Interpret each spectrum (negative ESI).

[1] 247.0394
{"msms": {"247.0392": [0.31, "C8H11N2O5S- precursor"], "215.0170": 0.26, "183.0412": [1.00, "C7H7N2O4- loss of CH4OS"], "169.0622": [0.76, "C7H9N2O3- loss of CH2O2S"], "125.0722": [0.35, "C6H9N2O-"], "78.9590": 0.58, "74.0249": [0.71, "C2H4NO2-"]}}
Best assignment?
Ion C8H11N2O5S-, likely [M-H]- of C8H12N2O5S; structure open. Likely class: Carboxylic acids and derivatives. It comes off at 10.2 min. CE 57.
Ranked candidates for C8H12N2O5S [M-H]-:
O=C(O)CNC(=O)C1CSCC(C(=O)O)N1 (in silico): 0.13
not listed: 0.87

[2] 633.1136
{"msms": {"633.1166": [1.00, "C20H24F3N4O16- precursor"], "615.1044": [0.07, "C20H22F3N4O15- loss of H2O"], "504.0805": 0.02, "360.0275": [0.04, "C12H8F2N3O8-"], "328.0554": [0.03, "C13H9F3N3O4-"], "326.0372": 0.05, "294.0580": 0.09, "282.0595": 0.03, "276.0482": 0.13, "250.0674": 0.04, "237.1390": [0.02, "C16H17N2-"], "225.0387": 0.12, "225.0154": 0.02, "221.0405": 0.03, "202.0033": 0.03, "186.0255": [0.02, "C3H8NO8-"], "183.9910": 0.03, "168.0153": [0.20, "C3H6NO7-"], "167.0441": [0.04, "C5H6F3N2O-"], "140.0197": [0.02, "C2H6NO6-"], "128.0353": [0.04, "C5H6NO3-"], "109.9630": 0.02}}
Annotation?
Formula only (level 4): C20H25F3N4O16, [M-H]-. It comes off at 10.2 min. CE 57.

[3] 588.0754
{"msms": {"588.0759": [0.28, "C16H24N5O15P2- precursor"], "442.0177": [0.13, "C10H14N5O11P2-"], "424.0077": 0.04, "362.0528": [0.03, "C8H18N3O9P2-"], "344.0393": 0.02, "158.9252": 0.15, "150.0418": [0.07, "C5H4N5O-"], "133.0161": 0.03, "96.9697": [0.02, "H2O4P-"], "78.9590": [1.00, "O3P-"]}}
Best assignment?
Neutral formula C16H25N5O15P2 ([M-H]-); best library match GDP-L-fucose, SMILES CC1OC(OP(=O)(O)OP(=O)(O)OCC2OC(n3cnc4c(=O)nc(N)[nH]c43)C(O)C2O)C(O)C(O)C1O. Regioisomers cannot be ruled out by MS2. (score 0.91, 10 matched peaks). It comes off at 10.1 min. CE 57.

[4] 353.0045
{"msms": {"353.0047": [0.51, "C7H15O12P2- precursor"], "334.9946": [0.05, "C7H13O11P2- loss of H2O"], "255.0276": [0.07, "C7H12O8P- loss of H3PO4"], "241.0116": [0.09, "C6H10O8P-"], "223.0009": [0.05, "C6H8O7P-"], "110.9851": [0.08, "CH4O4P-"], "96.9696": [0.27, "H2O4P-"], "78.9590": [1.00, "O3P-"]}}
Annotation?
Ion C7H15O12P2-, likely [M-H]- of C7H16O12P2; structure open. Likely class: Organooxygen compounds. It comes off at 10.1 min. CE 57.
Ranked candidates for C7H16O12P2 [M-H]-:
COP(=O)(O)OC1C(O)C(O)C(O)C(O)C1OP(=O)(O)O (in silico): 0.07
COC1C(O)C(O)C(OP(=O)(O)O)C(O)C1OP(=O)(O)O: 0.06
COP(=O)(O)OC1C(O)C(O)C(OP(=O)(O)O)C(O)C1O (in silico): 0.04
COP(=O)(O)OC1C(O)C(O)C(O)C(OP(=O)(O)O)C1O (in silico): 0.03
not listed: 0.80

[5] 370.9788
{"msms": {"302.6833": 0.05, "293.7149": 0.03, "251.8653": 0.03, "222.0215": 0.03, "184.9859": [0.77, "C3H6O7P-"], "116.9559": 0.03, "96.9696": [0.71, "H2O4P-"], "78.9590": [1.00, "O3P-"], "55.9597": 0.03}}
Which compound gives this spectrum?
Ion formula C6H13O14P2-; adduct and structure open. It comes off at 10.2 min. CE 57.

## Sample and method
Sample origin: Homo sapiens
MS platform: Thermo Q Exactive HF hybrid Orbitrap
Preparation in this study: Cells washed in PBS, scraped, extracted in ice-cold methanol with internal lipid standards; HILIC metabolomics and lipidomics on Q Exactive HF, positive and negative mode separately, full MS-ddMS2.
Material: A549 cells
Treatment: mock infection (DMEM only)
Time: 4 days
Strain: A549
Sample metadata: genotype: Human
Project: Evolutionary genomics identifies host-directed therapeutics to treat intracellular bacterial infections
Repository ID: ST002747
